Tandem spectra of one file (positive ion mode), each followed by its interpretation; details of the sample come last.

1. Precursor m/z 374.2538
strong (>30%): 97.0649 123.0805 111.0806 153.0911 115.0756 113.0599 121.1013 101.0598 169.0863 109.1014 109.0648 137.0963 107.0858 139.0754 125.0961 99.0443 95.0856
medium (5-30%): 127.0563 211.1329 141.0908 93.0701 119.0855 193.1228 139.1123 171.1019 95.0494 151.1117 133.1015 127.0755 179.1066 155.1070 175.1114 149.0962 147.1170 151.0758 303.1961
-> Ion C19H36NO6+, likely [M+NH4]+ of C19H32O6; structure open. Confidence 0.93. Retention 383 s.
Annotated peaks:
  303.1961: C19H27O3+ (H9NO3 lost)
  211.1329: C12H19O3+ (C7H17NO3 lost)
  193.1228: C12H17O2+ (C7H19NO4 lost)
  179.1066: C11H15O2+ (C8H21NO4 lost)
  175.1114: C12H15O+ (C7H21NO5 lost)
  171.1019: C9H15O3+
  169.0863: C9H13O3+
  155.1070: C9H15O2+
  153.0911: C9H13O2+
  151.1117: C10H15O+
  151.0758: C9H11O2+
  149.0962: C10H13O+
  147.1170: C11H15+
  141.0908: C8H13O2+
  139.1123: C9H15O+
  139.0754: C8H11O2+
  127.0755: C7H11O2+
  125.0961: C8H13O+
  119.0855: C9H11+
  115.0756: C6H11O2+
  113.0599: C6H9O2+
  111.0806: C7H11O+
  109.1014: C8H13+
  109.0648: C7H9O+
  107.0858: C8H11+
  101.0598: C5H9O2+
  99.0443: C5H7O2+
  97.0649: C6H9O+
  95.0856: C7H11+
  95.0494: C6H7O+
  93.0701: C7H9+

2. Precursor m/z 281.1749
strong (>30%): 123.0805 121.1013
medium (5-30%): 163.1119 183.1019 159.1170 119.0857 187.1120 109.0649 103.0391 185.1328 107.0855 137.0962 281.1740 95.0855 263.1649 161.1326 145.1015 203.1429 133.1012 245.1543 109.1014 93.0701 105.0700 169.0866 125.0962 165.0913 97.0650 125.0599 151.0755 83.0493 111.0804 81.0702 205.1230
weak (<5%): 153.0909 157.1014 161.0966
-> Composition C16H25O4+; not identified further. Confidence 1.00. Retention 384 s.
Annotated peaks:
  281.1740: precursor
  263.1649: C16H23O3+ (H2O lost)
  245.1543: C16H21O2+ (2 H2O lost)
  205.1230: C13H17O2+ (C3H8O2 lost)
  203.1429: C14H19O+ (C2H6O3 lost)
  187.1120: C13H15O+ (C3H10O3 lost)
  185.1328: C14H17+ (C2H8O4 lost)
  183.1019: C10H15O3+ (C6H10O lost)
  169.0866: C9H13O3+ (C7H12O lost)
  165.0913: C10H13O2+ (C6H12O2 lost)
  163.1119: C11H15O+ (C5H10O3 lost)
  161.1326: C12H17+ (C4H8O4 lost)
  161.0966: C11H13O+ (C5H12O3 lost)
  159.1170: C12H15+ (C4H10O4 lost)
  153.0909: C9H13O2+ (C7H12O2 lost)
  151.0755: C9H11O2+ (C7H14O2 lost)
  145.1015: C11H13+ (C5H12O4 lost)
  125.0962: C8H13O+ (C8H12O3 lost)
  125.0599: C7H9O2+ (C9H16O2 lost)
  119.0857: C9H11+ (C7H14O4 lost)
  111.0804: C7H11O+ (C9H14O3 lost)
  109.1014: C8H13+ (C8H12O4 lost)
  109.0649: C7H9O+ (C9H16O3 lost)
  107.0855: C8H11+ (C8H14O4 lost)
  105.0700: C8H9+ (C8H16O4 lost)
  103.0391: C4H7O3+ (C12H18O lost)
  97.0650: C6H9O+ (C10H16O3 lost)
  95.0855: C7H11+ (C9H14O4 lost)
  93.0701: C7H9+ (C9H16O4 lost)
  83.0493: C5H7O+ (C11H18O3 lost)
  81.0702: C6H9+

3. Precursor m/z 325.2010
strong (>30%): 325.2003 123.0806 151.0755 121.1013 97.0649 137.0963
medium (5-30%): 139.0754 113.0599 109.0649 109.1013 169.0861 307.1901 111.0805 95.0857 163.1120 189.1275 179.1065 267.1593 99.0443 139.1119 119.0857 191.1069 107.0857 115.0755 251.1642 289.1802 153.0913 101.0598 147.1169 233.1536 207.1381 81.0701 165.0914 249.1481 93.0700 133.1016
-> Composition C18H29O5+; not identified further. Confidence 0.95. Retention 384 s.
Annotated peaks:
  325.2003: precursor
  307.1901: C18H27O4+ (H2O lost)
  289.1802: C18H25O3+ (2 H2O lost)
  267.1593: C15H23O4+ (C3H6O lost)
  251.1642: C15H23O3+ (C3H6O2 lost)
  249.1481: C15H21O3+ (C3H8O2 lost)
  233.1536: C15H21O2+ (C3H8O3 lost)
  207.1381: C13H19O2+ (C5H10O3 lost)
  191.1069: C12H15O2+ (C6H14O3 lost)
  189.1275: C13H17O+ (C5H12O4 lost)
  179.1065: C11H15O2+ (C7H14O3 lost)
  169.0861: C9H13O3+ (C9H16O2 lost)
  165.0914: C10H13O2+ (C8H16O3 lost)
  163.1120: C11H15O+ (C7H14O4 lost)
  153.0913: C9H13O2+ (C9H16O3 lost)
  151.0755: C9H11O2+ (C9H18O3 lost)
  147.1169: C11H15+ (C7H14O5 lost)
  139.1119: C9H15O+ (C9H14O4 lost)
  139.0754: C8H11O2+ (C10H18O3 lost)
  119.0857: C9H11+
  115.0755: C6H11O2+
  113.0599: C6H9O2+
  111.0805: C7H11O+
  109.1013: C8H13+
  109.0649: C7H9O+
  107.0857: C8H11+
  101.0598: C5H9O2+
  99.0443: C5H7O2+
  97.0649: C6H9O+
  95.0857: C7H11+
  93.0700: C7H9+
  81.0701: C6H9+

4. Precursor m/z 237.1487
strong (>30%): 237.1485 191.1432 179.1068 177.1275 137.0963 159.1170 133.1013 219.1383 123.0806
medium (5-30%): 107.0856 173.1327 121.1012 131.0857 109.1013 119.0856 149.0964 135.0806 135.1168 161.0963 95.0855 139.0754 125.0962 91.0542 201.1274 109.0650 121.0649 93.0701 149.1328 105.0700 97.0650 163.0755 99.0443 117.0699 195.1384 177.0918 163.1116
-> Composition C14H21O3+; not identified further. Confidence 1.00. Retention 385 s.
Annotated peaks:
  237.1485: precursor
  219.1383: C14H19O2+ (H2O lost)
  201.1274: C14H17O+ (2 H2O lost)
  195.1384: C12H19O2+ (C2H2O lost)
  191.1432: C13H19O+ (CH2O2 lost)
  179.1068: C11H15O2+ (C3H6O lost)
  177.1275: C12H17O+ (C2H4O2 lost)
  177.0918: C11H13O2+ (C3H8O lost)
  173.1327: C13H17+ (CH2O2 + H2O lost)
  163.1116: C11H15O+ (C3H6O2 lost)
  163.0755: C10H11O2+ (C4H10O lost)
  161.0963: C11H13O+ (C3H8O2 lost)
  159.1170: C12H15+ (C2H6O3 lost)
  149.1328: C11H17+ (C3H4O3 lost)
  149.0964: C10H13O+ (C4H8O2 lost)
  139.0754: C8H11O2+ (C6H10O lost)
  135.1168: C10H15+ (C4H6O3 lost)
  135.0806: C9H11O+ (C5H10O2 lost)
  131.0857: C10H11+ (C4H10O3 lost)
  125.0962: C8H13O+ (C6H8O2 lost)
  121.0649: C8H9O+ (C6H12O2 lost)
  119.0856: C9H11+ (C5H10O3 lost)
  117.0699: C9H9+ (C5H12O3 lost)
  109.1013: C8H13+ (C6H8O3 lost)
  109.0650: C7H9O+ (C7H12O2 lost)
  107.0856: C8H11+ (C6H10O3 lost)
  105.0700: C8H9+ (C6H12O3 lost)
  99.0443: C5H7O2+ (C9H14O lost)
  97.0650: C6H9O+ (C8H12O2 lost)
  95.0855: C7H11+ (C7H10O3 lost)
  93.0701: C7H9+ (C7H12O3 lost)
  91.0542: C7H7+ (C7H14O3 lost)

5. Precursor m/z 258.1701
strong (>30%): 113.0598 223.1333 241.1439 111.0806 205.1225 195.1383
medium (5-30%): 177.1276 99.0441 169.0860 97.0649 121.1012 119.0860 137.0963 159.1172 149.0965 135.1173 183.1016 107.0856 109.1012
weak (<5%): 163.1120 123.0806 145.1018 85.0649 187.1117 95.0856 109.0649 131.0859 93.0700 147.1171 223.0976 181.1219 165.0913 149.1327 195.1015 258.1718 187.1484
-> Composition C13H24NO4+; not identified further. Confidence 1.00. Retention 385 s.
Annotated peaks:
  258.1718: precursor
  241.1439: C13H21O4+ (NH3 lost)
  223.1333: C13H19O3+ (H2O + NH3 lost)
  205.1225: C13H17O2+ (2 H2O + NH3 lost)
  195.1383: C12H19O2+ (CH5NO2 lost)
  183.1016: C10H15O3+ (C3H9NO lost)
  177.1276: C12H17O+ (CH7NO3 lost)
  169.0860: C9H13O3+ (C4H11NO lost)
  163.1120: C11H15O+ (C2H9NO3 lost)
  159.1172: C12H15+ (CH9NO4 lost)
  149.0965: C10H13O+ (C3H11NO3 lost)
  145.1018: C11H13+ (C2H11NO4 lost)
  135.1173: C10H15+ (C3H9NO4 lost)
  119.0860: C9H11+ (C4H13NO4 lost)
  113.0598: C6H9O2+ (C7H15NO2 lost)
  111.0806: C7H11O+ (C6H13NO3 lost)
  109.1012: C8H13+ (C5H11NO4 lost)
  107.0856: C8H11+ (C5H13NO4 lost)
  99.0441: C5H7O2+ (C8H17NO2 lost)
  97.0649: C6H9O+ (C7H15NO3 lost)

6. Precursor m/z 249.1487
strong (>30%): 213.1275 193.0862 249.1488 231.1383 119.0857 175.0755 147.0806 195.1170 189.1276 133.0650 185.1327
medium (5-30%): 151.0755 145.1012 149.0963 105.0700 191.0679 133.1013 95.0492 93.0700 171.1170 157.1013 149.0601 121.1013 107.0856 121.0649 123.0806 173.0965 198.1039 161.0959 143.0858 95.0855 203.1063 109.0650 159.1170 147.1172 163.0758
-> Composition C15H21O3+; not identified further. Confidence 1.00. Retention 387 s.
Annotated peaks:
  249.1488: precursor
  231.1383: C15H19O2+ (H2O lost)
  213.1275: C15H17O+ (2 H2O lost)
  203.1063: C13H15O2+ (C2H6O lost)
  198.1039: C14H14O+•
  195.1170: C15H15+ (3 H2O lost)
  193.0862: C11H13O3+ (C4H8 lost)
  189.1276: C13H17O+ (C2H4O2 lost)
  185.1327: C14H17+ (CH2O2 + H2O lost)
  175.0755: C11H11O2+ (C4H10O lost)
  173.0965: C12H13O+ (C3H8O2 lost)
  171.1170: C13H15+ (C2H6O3 lost)
  163.0758: C10H11O2+ (C5H10O lost)
  161.0959: C11H13O+ (C4H8O2 lost)
  159.1170: C12H15+ (C3H6O3 lost)
  157.1013: C12H13+ (C3H8O3 lost)
  151.0755: C9H11O2+ (C6H10O lost)
  149.0963: C10H13O+ (C5H8O2 lost)
  149.0601: C9H9O2+ (C6H12O lost)
  147.1172: C11H15+ (C4H6O3 lost)
  147.0806: C10H11O+ (C5H10O2 lost)
  145.1012: C11H13+ (C4H8O3 lost)
  143.0858: C11H11+ (C4H10O3 lost)
  133.0650: C9H9O+ (C6H12O2 lost)
  121.0649: C8H9O+ (C7H12O2 lost)
  119.0857: C9H11+ (C6H10O3 lost)
  109.0650: C7H9O+ (C8H12O2 lost)
  107.0856: C8H11+ (C7H10O3 lost)
  105.0700: C8H9+ (C7H12O3 lost)
  95.0855: C7H11+ (C8H10O3 lost)
  95.0492: C6H7O+ (C9H14O2 lost)
  93.0700: C7H9+ (C8H12O3 lost)

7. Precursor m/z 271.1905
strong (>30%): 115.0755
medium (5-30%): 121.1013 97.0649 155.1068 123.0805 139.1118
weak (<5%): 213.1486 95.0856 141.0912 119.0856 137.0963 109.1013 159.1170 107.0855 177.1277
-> Ion C15H27O4+, likely [M+H]+ of C15H26O4; structure open. Confidence 0.84. Retention 387 s.
Annotated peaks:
  213.1486: C12H21O3+ (C3H6O lost)
  155.1068: C9H15O2+ (C6H12O2 lost)
  141.0912: C8H13O2+ (C7H14O2 lost)
  139.1118: C9H15O+ (C6H12O3 lost)
  115.0755: C6H11O2+ (C9H16O2 lost)
  97.0649: C6H9O+ (C9H18O3 lost)
  95.0856: C7H11+ (C8H16O4 lost)

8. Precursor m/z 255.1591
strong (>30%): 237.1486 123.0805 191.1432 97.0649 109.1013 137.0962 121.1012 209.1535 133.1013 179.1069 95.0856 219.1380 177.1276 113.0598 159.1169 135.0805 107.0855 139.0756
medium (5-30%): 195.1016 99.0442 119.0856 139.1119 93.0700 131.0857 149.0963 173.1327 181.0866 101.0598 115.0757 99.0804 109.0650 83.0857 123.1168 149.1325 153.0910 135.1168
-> Level 3: related to the [M+H-H2O]+ ion of Dihydroartemisinin, CC1CCC2C(C)C(O)OC3OC4(C)CCC1C32OO4, with -C (-12.0000 Da). That gives C14H23O4+. The link is tentative. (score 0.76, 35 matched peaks). Retention 388 s.
Annotated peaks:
  237.1486: C14H21O3+ (H2O lost)
  219.1380: C14H19O2+ (2 H2O lost)
  209.1535: C13H21O2+ (CH2O2 lost)
  191.1432: C13H19O+ (CH2O2 + H2O lost)
  179.1069: C11H15O2+ (C3H8O2 lost)
  177.1276: C12H17O+ (C2H6O3 lost)
  173.1327: C13H17+ (CH6O4 lost)
  159.1169: C12H15+ (C2H8O4 lost)
  149.1325: C11H17+ (C3H6O4 lost)
  149.0963: C10H13O+ (C4H10O3 lost)
  139.0756: C8H11O2+ (C6H12O2 lost)
  135.1168: C10H15+ (C4H8O4 lost)
  135.0805: C9H11O+ (C5H12O3 lost)
  131.0857: C10H11+ (C4H12O4 lost)
  123.1168: C9H15+ (C5H8O4 lost)
  119.0856: C9H11+ (C5H12O4 lost)
  109.1013: C8H13+ (C6H10O4 lost)
  109.0650: C7H9O+ (C7H14O3 lost)
  107.0855: C8H11+ (C6H12O4 lost)
  97.0649: C6H9O+ (C8H14O3 lost)
  95.0856: C7H11+ (C7H12O4 lost)
  93.0700: C7H9+ (C7H14O4 lost)
  83.0857: C6H11+ (C8H12O4 lost)

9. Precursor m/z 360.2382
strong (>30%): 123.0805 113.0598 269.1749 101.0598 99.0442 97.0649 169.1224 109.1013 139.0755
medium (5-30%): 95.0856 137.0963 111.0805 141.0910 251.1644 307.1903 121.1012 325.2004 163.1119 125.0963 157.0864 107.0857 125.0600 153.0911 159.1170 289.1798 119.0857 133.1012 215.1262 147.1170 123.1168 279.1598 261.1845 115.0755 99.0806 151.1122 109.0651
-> Ion C18H34NO6+, likely [M+NH4]+ of C18H30O6; structure open. Confidence 0.97. Retention 389 s.
Annotated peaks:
  325.2004: C18H29O5+ (H2O + NH3 lost)
  307.1903: C18H27O4+ (2 H2O + NH3 lost)
  289.1798: C18H25O3+ (H9NO3 lost)
  279.1598: C16H23O4+ (C2H11NO2 lost)
  269.1749: C15H25O4+ (C3H9NO2 lost)
  261.1845: C17H25O2+ (CH9NO4 lost)
  251.1644: C15H23O3+ (C3H11NO3 lost)
  169.1224: C10H17O2+ (C8H17NO4 lost)
  163.1119: C11H15O+ (C7H19NO5 lost)
  159.1170: C12H15+
  157.0864: C8H13O3+
  153.0911: C9H13O2+
  151.1122: C10H15O+
  147.1170: C11H15+
  141.0910: C8H13O2+
  139.0755: C8H11O2+
  125.0963: C8H13O+
  125.0600: C7H9O2+
  123.1168: C9H15+
  119.0857: C9H11+
  115.0755: C6H11O2+
  113.0598: C6H9O2+
  111.0805: C7H11O+
  109.1013: C8H13+
  109.0651: C7H9O+
  107.0857: C8H11+
  101.0598: C5H9O2+
  99.0806: C6H11O+
  99.0442: C5H7O2+
  97.0649: C6H9O+
  95.0856: C7H11+

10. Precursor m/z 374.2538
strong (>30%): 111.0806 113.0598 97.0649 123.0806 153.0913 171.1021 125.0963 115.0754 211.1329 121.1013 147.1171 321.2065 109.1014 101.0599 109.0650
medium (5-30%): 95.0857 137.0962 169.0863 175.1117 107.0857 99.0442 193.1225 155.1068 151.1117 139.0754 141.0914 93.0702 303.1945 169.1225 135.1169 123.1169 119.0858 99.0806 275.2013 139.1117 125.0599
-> Ion C19H36NO6+, likely [M+NH4]+ of C19H32O6; structure open. Confidence 0.91. Retention 389 s.
Annotated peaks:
  321.2065: C19H29O4+ (2 H2O + NH3 lost)
  275.2013: C18H27O2+ (CH9NO4 lost)
  211.1329: C12H19O3+ (C7H17NO3 lost)
  193.1225: C12H17O2+ (C7H19NO4 lost)
  175.1117: C12H15O+ (C7H21NO5 lost)
  171.1021: C9H15O3+
  169.1225: C10H17O2+
  169.0863: C9H13O3+
  155.1068: C9H15O2+
  153.0913: C9H13O2+
  151.1117: C10H15O+
  147.1171: C11H15+
  141.0914: C8H13O2+
  139.1117: C9H15O+
  139.0754: C8H11O2+
  135.1169: C10H15+
  125.0963: C8H13O+
  125.0599: C7H9O2+
  123.1169: C9H15+
  119.0858: C9H11+
  115.0754: C6H11O2+
  113.0598: C6H9O2+
  111.0806: C7H11O+
  109.1014: C8H13+
  109.0650: C7H9O+
  107.0857: C8H11+
  101.0599: C5H9O2+
  99.0806: C6H11O+
  99.0442: C5H7O2+
  97.0649: C6H9O+
  95.0857: C7H11+
  93.0702: C7H9+

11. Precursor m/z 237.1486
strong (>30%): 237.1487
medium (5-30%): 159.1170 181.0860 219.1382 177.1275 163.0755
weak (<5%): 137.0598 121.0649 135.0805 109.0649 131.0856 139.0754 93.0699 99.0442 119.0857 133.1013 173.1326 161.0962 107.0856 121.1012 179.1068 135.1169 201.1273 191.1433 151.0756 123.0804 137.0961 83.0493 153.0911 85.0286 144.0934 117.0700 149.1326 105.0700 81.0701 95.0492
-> Composition C14H21O3+; not identified further. Confidence 1.00. Co-elutes with scan 8, which gives this ion as a fragment: possibly formed in the source. Retention 390 s.
Annotated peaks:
  237.1487: precursor
  219.1382: C14H19O2+ (H2O lost)
  201.1273: C14H17O+ (2 H2O lost)
  191.1433: C13H19O+ (CH2O2 lost)
  181.0860: C10H13O3+ (C4H8 lost)
  179.1068: C11H15O2+ (C3H6O lost)
  177.1275: C12H17O+ (C2H4O2 lost)
  173.1326: C13H17+ (CH2O2 + H2O lost)
  163.0755: C10H11O2+ (C4H10O lost)
  161.0962: C11H13O+ (C3H8O2 lost)
  159.1170: C12H15+ (C2H6O3 lost)
  153.0911: C9H13O2+ (C5H8O lost)
  151.0756: C9H11O2+ (C5H10O lost)
  149.1326: C11H17+ (C3H4O3 lost)
  139.0754: C8H11O2+ (C6H10O lost)
  137.0598: C8H9O2+ (C6H12O lost)
  135.1169: C10H15+ (C4H6O3 lost)
  135.0805: C9H11O+ (C5H10O2 lost)
  131.0856: C10H11+ (C4H10O3 lost)
  121.0649: C8H9O+ (C6H12O2 lost)
  119.0857: C9H11+ (C5H10O3 lost)
  117.0700: C9H9+ (C5H12O3 lost)
  109.0649: C7H9O+ (C7H12O2 lost)
  107.0856: C8H11+ (C6H10O3 lost)
  105.0700: C8H9+ (C6H12O3 lost)
  99.0442: C5H7O2+ (C9H14O lost)
  95.0492: C6H7O+ (C8H14O2 lost)
  93.0699: C7H9+ (C7H12O3 lost)
  85.0286: C4H5O2+ (C10H16O lost)
  83.0493: C5H7O+ (C9H14O2 lost)
  81.0701: C6H9+ (C8H12O3 lost)

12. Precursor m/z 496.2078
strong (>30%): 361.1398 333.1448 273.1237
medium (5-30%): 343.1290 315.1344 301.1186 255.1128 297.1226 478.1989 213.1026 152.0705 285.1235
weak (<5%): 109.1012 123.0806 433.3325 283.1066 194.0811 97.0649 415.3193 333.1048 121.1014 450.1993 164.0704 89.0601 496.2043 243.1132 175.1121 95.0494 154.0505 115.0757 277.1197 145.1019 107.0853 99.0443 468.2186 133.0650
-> Ion C26H30N3O7+, likely [M+H]+ of C26H29N3O7; structure open. Confidence 0.85. Retention 390 s.
Annotated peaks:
  496.2043: precursor
  478.1989: C26H28N3O6+ (H2O lost)
  361.1398: C18H21N2O6+ (C8H9NO lost)
  343.1290: C18H19N2O5+ (C8H11NO2 lost)
  333.1448: C17H21N2O5+ (C9H9NO2 lost)
  315.1344: C17H19N2O4+ (C9H11NO3 lost)
  301.1186: C16H17N2O4+ (C10H13NO3 lost)
  285.1235: C16H17N2O3+
  273.1237: C15H17N2O3+
  255.1128: C15H15N2O2+
  213.1026: C13H13N2O+
  152.0705: C8H10NO2+
  109.1012: C8H13+

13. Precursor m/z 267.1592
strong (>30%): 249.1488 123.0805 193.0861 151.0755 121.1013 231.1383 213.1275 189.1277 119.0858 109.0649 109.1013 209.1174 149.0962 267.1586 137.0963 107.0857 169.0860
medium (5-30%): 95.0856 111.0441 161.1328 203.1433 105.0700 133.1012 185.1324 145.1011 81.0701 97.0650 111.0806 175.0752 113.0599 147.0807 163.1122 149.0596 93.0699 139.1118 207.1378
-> Composition C15H23O4+; not identified further. Confidence 1.00. Retention 391 s.
Annotated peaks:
  267.1586: precursor
  249.1488: C15H21O3+ (H2O lost)
  231.1383: C15H19O2+ (2 H2O lost)
  213.1275: C15H17O+ (3 H2O lost)
  209.1174: C12H17O3+ (C3H6O lost)
  207.1378: C13H19O2+ (C2H4O2 lost)
  203.1433: C14H19O+ (CH2O2 + H2O lost)
  193.0861: C11H13O3+ (C4H10O lost)
  189.1277: C13H17O+ (C2H6O3 lost)
  185.1324: C14H17+ (CH6O4 lost)
  169.0860: C9H13O3+ (C6H10O lost)
  163.1122: C11H15O+ (C4H8O3 lost)
  161.1328: C12H17+ (C3H6O4 lost)
  151.0755: C9H11O2+ (C6H12O2 lost)
  149.0962: C10H13O+ (C5H10O3 lost)
  149.0596: C9H9O2+ (C6H14O2 lost)
  147.0807: C10H11O+ (C5H12O3 lost)
  145.1011: C11H13+ (C4H10O4 lost)
  139.1118: C9H15O+ (C6H8O3 lost)
  119.0858: C9H11+ (C6H12O4 lost)
  113.0599: C6H9O2+ (C9H14O2 lost)
  111.0806: C7H11O+ (C8H12O3 lost)
  111.0441: C6H7O2+ (C9H16O2 lost)
  109.1013: C8H13+ (C7H10O4 lost)
  109.0649: C7H9O+ (C8H14O3 lost)
  107.0857: C8H11+ (C7H12O4 lost)
  105.0700: C8H9+ (C7H14O4 lost)
  97.0650: C6H9O+ (C9H14O3 lost)
  95.0856: C7H11+ (C8H12O4 lost)
  93.0699: C7H9+ (C8H14O4 lost)
  81.0701: C6H9+ (C9H14O4 lost)

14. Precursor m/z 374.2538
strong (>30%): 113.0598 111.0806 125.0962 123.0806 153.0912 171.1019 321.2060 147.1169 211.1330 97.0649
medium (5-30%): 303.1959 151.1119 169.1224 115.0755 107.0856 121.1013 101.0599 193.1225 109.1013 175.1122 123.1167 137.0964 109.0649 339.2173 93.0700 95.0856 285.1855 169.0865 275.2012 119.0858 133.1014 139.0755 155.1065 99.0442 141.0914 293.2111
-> Ion C19H36NO6+, likely [M+NH4]+ of C19H32O6; structure open. Confidence 0.99. Retention 395 s.
Annotated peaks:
  339.2173: C19H31O5+ (H2O + NH3 lost)
  321.2060: C19H29O4+ (2 H2O + NH3 lost)
  303.1959: C19H27O3+ (H9NO3 lost)
  293.2111: C18H29O3+ (CH7NO3 lost)
  285.1855: C19H25O2+ (H11NO4 lost)
  275.2012: C18H27O2+ (CH9NO4 lost)
  211.1330: C12H19O3+ (C7H17NO3 lost)
  193.1225: C12H17O2+ (C7H19NO4 lost)
  175.1122: C12H15O+ (C7H21NO5 lost)
  171.1019: C9H15O3+
  169.1224: C10H17O2+
  169.0865: C9H13O3+
  155.1065: C9H15O2+
  153.0912: C9H13O2+
  151.1119: C10H15O+
  147.1169: C11H15+
  141.0914: C8H13O2+
  139.0755: C8H11O2+
  125.0962: C8H13O+
  123.1167: C9H15+
  119.0858: C9H11+
  115.0755: C6H11O2+
  113.0598: C6H9O2+
  111.0806: C7H11O+
  109.1013: C8H13+
  109.0649: C7H9O+
  107.0856: C8H11+
  101.0599: C5H9O2+
  99.0442: C5H7O2+
  97.0649: C6H9O+
  95.0856: C7H11+
  93.0700: C7H9+

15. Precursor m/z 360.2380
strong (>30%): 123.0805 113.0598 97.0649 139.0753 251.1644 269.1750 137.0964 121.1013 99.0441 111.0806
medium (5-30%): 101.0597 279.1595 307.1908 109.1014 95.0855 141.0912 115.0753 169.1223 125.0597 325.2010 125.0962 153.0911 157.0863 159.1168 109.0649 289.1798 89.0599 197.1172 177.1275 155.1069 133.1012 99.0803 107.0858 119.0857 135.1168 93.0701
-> Ion C18H34NO6+, likely [M+NH4]+ of C18H30O6; structure open. Confidence 0.98. Retention 396 s.
Annotated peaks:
  325.2010: C18H29O5+ (H2O + NH3 lost)
  307.1908: C18H27O4+ (2 H2O + NH3 lost)
  289.1798: C18H25O3+ (H9NO3 lost)
  279.1595: C16H23O4+ (C2H11NO2 lost)
  269.1750: C15H25O4+ (C3H9NO2 lost)
  251.1644: C15H23O3+ (C3H11NO3 lost)
  197.1172: C11H17O3+ (C7H17NO3 lost)
  177.1275: C12H17O+ (C6H17NO5 lost)
  169.1223: C10H17O2+ (C8H17NO4 lost)
  159.1168: C12H15+
  157.0863: C8H13O3+
  155.1069: C9H15O2+
  153.0911: C9H13O2+
  141.0912: C8H13O2+
  139.0753: C8H11O2+
  135.1168: C10H15+
  125.0962: C8H13O+
  125.0597: C7H9O2+
  119.0857: C9H11+
  115.0753: C6H11O2+
  113.0598: C6H9O2+
  111.0806: C7H11O+
  109.1014: C8H13+
  109.0649: C7H9O+
  107.0858: C8H11+
  101.0597: C5H9O2+
  99.0803: C6H11O+
  99.0441: C5H7O2+
  97.0649: C6H9O+
  95.0855: C7H11+
  93.0701: C7H9+
  89.0599: C4H9O2+

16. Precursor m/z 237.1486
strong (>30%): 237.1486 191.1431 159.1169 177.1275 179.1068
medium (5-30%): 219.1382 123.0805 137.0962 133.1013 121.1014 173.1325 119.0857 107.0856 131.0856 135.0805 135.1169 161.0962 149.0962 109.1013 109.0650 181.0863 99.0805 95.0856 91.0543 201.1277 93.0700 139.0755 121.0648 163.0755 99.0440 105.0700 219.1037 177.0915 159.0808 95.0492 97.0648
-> Ion C14H21O3+, likely [M+H]+ of C14H20O3; structure open. Confidence 0.82. Retention 396 s.
Annotated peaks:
  237.1486: precursor
  219.1382: C14H19O2+ (H2O lost)
  201.1277: C14H17O+ (2 H2O lost)
  191.1431: C13H19O+ (CH2O2 lost)
  181.0863: C10H13O3+ (C4H8 lost)
  179.1068: C11H15O2+ (C3H6O lost)
  177.1275: C12H17O+ (C2H4O2 lost)
  177.0915: C11H13O2+ (C3H8O lost)
  173.1325: C13H17+ (CH2O2 + H2O lost)
  163.0755: C10H11O2+ (C4H10O lost)
  161.0962: C11H13O+ (C3H8O2 lost)
  159.1169: C12H15+ (C2H6O3 lost)
  159.0808: C11H11O+ (C3H10O2 lost)
  149.0962: C10H13O+ (C4H8O2 lost)
  139.0755: C8H11O2+ (C6H10O lost)
  135.1169: C10H15+ (C4H6O3 lost)
  135.0805: C9H11O+ (C5H10O2 lost)
  131.0856: C10H11+ (C4H10O3 lost)
  121.0648: C8H9O+ (C6H12O2 lost)
  119.0857: C9H11+ (C5H10O3 lost)
  109.1013: C8H13+ (C6H8O3 lost)
  109.0650: C7H9O+ (C7H12O2 lost)
  107.0856: C8H11+ (C6H10O3 lost)
  105.0700: C8H9+ (C6H12O3 lost)
  99.0805: C6H11O+ (C8H10O2 lost)
  99.0440: C5H7O2+ (C9H14O lost)
  97.0648: C6H9O+ (C8H12O2 lost)
  95.0856: C7H11+ (C7H10O3 lost)
  95.0492: C6H7O+ (C8H14O2 lost)
  93.0700: C7H9+ (C7H12O3 lost)
  91.0543: C7H7+ (C7H14O3 lost)
Chance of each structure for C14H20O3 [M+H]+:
  CC(=O)C=C(C)C12OOC(C=C1C)CC2(C)C 0.09
  foedanolide, CCCCC1C(=O)C(C)=C(C)C12CCC(=O)O2 0.04
  none of these 0.87

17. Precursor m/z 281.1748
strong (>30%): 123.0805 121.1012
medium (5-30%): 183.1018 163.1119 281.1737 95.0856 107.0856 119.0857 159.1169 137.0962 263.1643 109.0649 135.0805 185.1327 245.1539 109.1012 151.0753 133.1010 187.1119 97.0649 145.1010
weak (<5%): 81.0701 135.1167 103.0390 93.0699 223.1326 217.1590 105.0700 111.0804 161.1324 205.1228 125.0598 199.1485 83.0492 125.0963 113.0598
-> Composition C16H25O4+; not identified further. Confidence 1.00. Retention 399 s.
Annotated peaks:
  281.1737: precursor
  263.1643: C16H23O3+ (H2O lost)
  245.1539: C16H21O2+ (2 H2O lost)
  223.1326: C13H19O3+ (C3H6O lost)
  217.1590: C15H21O+ (CH2O2 + H2O lost)
  205.1228: C13H17O2+ (C3H8O2 lost)
  199.1485: C15H19+ (CH6O4 lost)
  187.1119: C13H15O+ (C3H10O3 lost)
  185.1327: C14H17+ (C2H8O4 lost)
  183.1018: C10H15O3+ (C6H10O lost)
  163.1119: C11H15O+ (C5H10O3 lost)
  161.1324: C12H17+ (C4H8O4 lost)
  159.1169: C12H15+ (C4H10O4 lost)
  151.0753: C9H11O2+ (C7H14O2 lost)
  145.1010: C11H13+ (C5H12O4 lost)
  135.1167: C10H15+ (C6H10O4 lost)
  135.0805: C9H11O+ (C7H14O3 lost)
  125.0598: C7H9O2+ (C9H16O2 lost)
  119.0857: C9H11+ (C7H14O4 lost)
  111.0804: C7H11O+ (C9H14O3 lost)
  109.1012: C8H13+ (C8H12O4 lost)
  109.0649: C7H9O+ (C9H16O3 lost)
  107.0856: C8H11+ (C8H14O4 lost)
  105.0700: C8H9+ (C8H16O4 lost)
  103.0390: C4H7O3+ (C12H18O lost)
  97.0649: C6H9O+ (C10H16O3 lost)
  95.0856: C7H11+ (C9H14O4 lost)
  93.0699: C7H9+ (C9H16O4 lost)
  81.0701: C6H9+

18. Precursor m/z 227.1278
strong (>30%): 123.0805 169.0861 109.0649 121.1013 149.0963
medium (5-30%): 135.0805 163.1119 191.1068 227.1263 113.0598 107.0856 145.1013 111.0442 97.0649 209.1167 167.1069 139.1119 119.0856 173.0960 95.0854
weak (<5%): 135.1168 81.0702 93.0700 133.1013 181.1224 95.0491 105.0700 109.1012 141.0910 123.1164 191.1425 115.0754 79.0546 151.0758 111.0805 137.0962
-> Composition C12H19O4+; not identified further. Confidence 1.00. Retention 399 s.
Annotated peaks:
  227.1263: precursor
  209.1167: C12H17O3+ (H2O lost)
  191.1068: C12H15O2+ (2 H2O lost)
  173.0960: C12H13O+ (3 H2O lost)
  169.0861: C9H13O3+ (C3H6O lost)
  167.1069: C10H15O2+ (C2H4O2 lost)
  163.1119: C11H15O+ (CH2O2 + H2O lost)
  149.0963: C10H13O+ (C2H6O3 lost)
  145.1013: C11H13+ (CH6O4 lost)
  139.1119: C9H15O+ (C3H4O3 lost)
  135.1168: C10H15+ (C2H4O4 lost)
  135.0805: C9H11O+ (C3H8O3 lost)
  119.0856: C9H11+ (C3H8O4 lost)
  113.0598: C6H9O2+ (C6H10O2 lost)
  111.0442: C6H7O2+ (C6H12O2 lost)
  109.0649: C7H9O+ (C5H10O3 lost)
  107.0856: C8H11+ (C4H8O4 lost)
  97.0649: C6H9O+ (C6H10O3 lost)
  95.0854: C7H11+ (C5H8O4 lost)
  93.0700: C7H9+ (C5H10O4 lost)
  81.0702: C6H9+ (C6H10O4 lost)

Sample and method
Species: Pseudo-nitzschia cuspidata
Mass spectrometer: Q Exactive
This injection: method: Q Exactive; treatment: jasmonic acid
Data set: 220420 PcuspJA EnvMetabOrbi
Tags: Ocean
